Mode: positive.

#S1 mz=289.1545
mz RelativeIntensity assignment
136.0757 395 C8H10NO+ (loss of C8H11NO2)
138.0914 342 C8H12NO+ (loss of C8H9NO2)
152.0710 62 C8H10NO2+ (loss of C8H11NO)
164.0706 1000 C9H10NO2+ (loss of C7H11NO)
231.1376 35
Best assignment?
Ion formula C16H21N2O3+; adduct and structure open. (p = 1.00). RT 341 s.

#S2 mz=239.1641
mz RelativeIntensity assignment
55.0550 117 C4H7+ (loss of C10H16O3)
67.0549 59 C5H7+ (loss of C9H16O3)
69.0341 78 C4H5O+ (loss of C10H18O2)
69.0706 98 C5H9+ (loss of C9H14O3)
70.0657 80
81.0701 187 C6H9+ (loss of C8H14O3)
83.0497 901 C5H7O+ (loss of C9H16O2)
85.0652 77 C5H9O+ (loss of C9H14O2)
93.0704 110 C7H9+ (loss of C7H14O3)
95.0859 223 C7H11+ (loss of C7H12O3)
97.0651 82 C6H9O+ (loss of C8H14O2)
105.0704 109 C8H9+ (loss of C6H14O3)
107.0859 99 C8H11+ (loss of C6H12O3)
109.1021 58 C8H13+ (loss of C6H10O3)
111.0811 81 C7H11O+ (loss of C7H12O2)
119.0855 245 C9H11+ (loss of C5H12O3)
121.0655 55 C8H9O+ (loss of C6H14O2)
121.1019 60 C9H13+ (loss of C5H10O3)
123.0806 92 C8H11O+ (loss of C6H12O2)
131.0852 69 C10H11+ (loss of C4H12O3)
133.1016 121 C10H13+ (loss of C4H10O3)
135.0807 77 C9H11O+ (loss of C5H12O2)
143.0859 69 C11H11+ (loss of C3H12O3)
145.1017 131 C11H13+ (loss of C3H10O3)
147.0808 148
147.1171 71 C11H15+ (loss of C3H8O3)
157.1004 187
159.1169 113 C12H15+ (loss of C2H8O3)
161.0964 316 C11H13O+ (loss of C3H10O2)
161.1325 101 C12H17+ (loss of C2H6O3)
175.1121 58 C12H15O+ (loss of C2H8O2)
175.1481 483 C13H19+ (loss of CH2O2 + H2O)
185.1327 235 C14H17+ (loss of 3 H2O)
203.1430 1000 C14H19O+ (loss of 2 H2O)
221.1532 100 C14H21O2+ (loss of H2O)
239.1645 91 precursor
What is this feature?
Ion formula C14H23O3+; adduct and structure open. (p = 0.99). RT 342 s.

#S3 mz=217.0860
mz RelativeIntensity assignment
107.0492 38 C7H7O+ (loss of C6H6O2)
111.0441 33
121.0286 928 C7H5O2+ (loss of C6H8O)
145.0649 56 C10H9O+ (loss of C3H4O2)
145.1009 28
155.0697 38
161.0963 135 C11H13O+ (loss of C2O2)
171.0805 55 C12H11O+ (loss of CH2O2)
174.0673 35
175.0751 78 C11H11O2+ (loss of C2H2O)
181.0655 28
189.0908 160 C12H13O2+ (loss of CO)
199.0750 46 C13H11O2+ (loss of H2O)
217.0858 1000 precursor
What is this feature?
Ion formula C13H13O3+; adduct and structure open. (p = 0.98). RT 343 s.

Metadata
Organism or sample type: Nostoc punctiforme PCC 73102
Mass spectrometer: Q Exactive HF
This injection: extract: solid-phase extraction of supernatant; material: culture supernatant (SPE); method: C18 reverse phase, positive ESI, Q Exactive HF
Data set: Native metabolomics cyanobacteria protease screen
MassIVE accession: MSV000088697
